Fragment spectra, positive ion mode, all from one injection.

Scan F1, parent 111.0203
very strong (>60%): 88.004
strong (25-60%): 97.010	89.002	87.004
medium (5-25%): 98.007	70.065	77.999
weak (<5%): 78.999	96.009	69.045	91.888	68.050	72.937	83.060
Unassigned. Eluted at 6.2 min.

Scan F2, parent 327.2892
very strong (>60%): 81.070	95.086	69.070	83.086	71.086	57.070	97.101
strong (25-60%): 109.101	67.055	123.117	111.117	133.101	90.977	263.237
Composition C20H39O3+; not identified further. Confidence 0.99. Eluted at 6.2 min.

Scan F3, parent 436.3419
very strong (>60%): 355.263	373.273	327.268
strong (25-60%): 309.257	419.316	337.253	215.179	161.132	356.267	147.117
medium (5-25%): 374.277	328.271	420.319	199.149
C26H46NO4+; most likely C26H42O4 as [M+NH4]+. No structure assigned. Confidence 0.98. Eluted at 5.7 min.
Chance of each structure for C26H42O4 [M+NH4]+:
CCOC(=O)CCC(C)C1CCC2C3CCC4CC(O)CCC4(C)C3CC(=O)C12C (in silico): 0.13
COC(=O)CCC(C)C1CCC2C3CCC4CC(OC)CCC4(C)C3CC(=O)C12C: 0.05
CC(=O)OC1CCC2(C)C(CCC3C2CCC2(C)C(C(C)CCC(=O)O)CCC32)C1: 0.03
something else: 0.79

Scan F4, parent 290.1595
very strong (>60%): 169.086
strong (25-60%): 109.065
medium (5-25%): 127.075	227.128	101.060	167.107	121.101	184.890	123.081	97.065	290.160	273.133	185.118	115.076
Composition C13H24NO6+; not identified further. Confidence 0.97. Eluted at 7.1 min.

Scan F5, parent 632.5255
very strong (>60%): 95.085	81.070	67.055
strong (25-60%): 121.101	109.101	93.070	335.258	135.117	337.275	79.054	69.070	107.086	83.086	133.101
Level 3: DG 18:2_18:3 | C39H66O5 | [M+NH4]+. Eluted at 7.6 min.

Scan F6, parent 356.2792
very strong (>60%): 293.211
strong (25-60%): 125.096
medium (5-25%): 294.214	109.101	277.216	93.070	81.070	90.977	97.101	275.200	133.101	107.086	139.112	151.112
C20H38NO4+; most likely C20H34O4 as [M+NH4]+. No structure assigned. Confidence 0.90. Eluted at 6.1 min.

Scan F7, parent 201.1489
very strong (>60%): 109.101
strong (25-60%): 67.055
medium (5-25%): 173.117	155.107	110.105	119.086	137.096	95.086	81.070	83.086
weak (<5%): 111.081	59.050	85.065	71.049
C11H21O3+; most likely C11H20O3 as [M+H]+. No structure assigned. Confidence 0.97. Eluted at 6.0 min.
Chance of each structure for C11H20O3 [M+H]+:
Ethyl 9-oxononanoate, CCOC(=O)CCCCCCCC=O: 0.15
something else: 0.85

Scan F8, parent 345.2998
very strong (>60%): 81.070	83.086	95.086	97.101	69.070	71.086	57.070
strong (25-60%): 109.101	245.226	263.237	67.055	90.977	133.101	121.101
C20H41O4+; most likely C20H40O4 as [M+H]+. No structure assigned. Confidence 0.95. Eluted at 6.2 min.

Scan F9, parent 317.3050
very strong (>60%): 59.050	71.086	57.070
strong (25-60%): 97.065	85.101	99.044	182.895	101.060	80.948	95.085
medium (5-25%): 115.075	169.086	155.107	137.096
C19H41O3+; most likely C19H40O3 as [M+H]+. No structure assigned. Confidence 0.94. Eluted at 7.1 min.

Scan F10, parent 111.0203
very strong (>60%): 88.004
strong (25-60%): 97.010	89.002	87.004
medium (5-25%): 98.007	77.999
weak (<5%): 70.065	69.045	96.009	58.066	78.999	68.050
Not annotated. Eluted at 6.0 min.

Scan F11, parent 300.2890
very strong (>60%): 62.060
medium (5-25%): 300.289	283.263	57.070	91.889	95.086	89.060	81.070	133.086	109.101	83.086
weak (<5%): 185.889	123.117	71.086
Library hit: Palmitoylethanolamide; C18H37NO2; [M+H]+; CCCCCCCCCCCCCCCC(=O)NCCO. Chain isomers are possible. Eluted at 6.2 min.

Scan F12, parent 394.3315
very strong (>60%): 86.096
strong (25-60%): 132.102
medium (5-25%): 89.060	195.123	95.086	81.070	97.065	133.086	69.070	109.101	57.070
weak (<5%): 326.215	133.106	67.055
C24H44NO3+; most likely C24H43NO3 as [M+H]+. No structure assigned. Confidence 0.93. Eluted at 6.7 min.

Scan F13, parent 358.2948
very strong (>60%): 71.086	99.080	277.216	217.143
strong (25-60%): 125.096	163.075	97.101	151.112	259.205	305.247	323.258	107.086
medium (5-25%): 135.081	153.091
Composition C20H40NO4+; not identified further. Class: Fatty Acyls. Confidence 0.91. Eluted at 5.6 min.

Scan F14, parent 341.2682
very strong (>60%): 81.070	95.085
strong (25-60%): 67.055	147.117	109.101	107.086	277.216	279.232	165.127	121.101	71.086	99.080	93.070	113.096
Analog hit: FA 18:1;O2 | [M+H]+ | delta +26.0157 | +C2H2. 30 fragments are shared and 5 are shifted. Formula C20H36O4, [M+H]+. Probably C2H2 more (two carbons and a double bond); the site is not known. The scaffold is a hypothesis. Eluted at 5.8 min.

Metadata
Species: Homo sapiens
Instrument: Q Exactive
Clinical group: schizophrenia
Material: stool
Method: positive mode, Q Exactive
Project: Schizophrenia and aging study
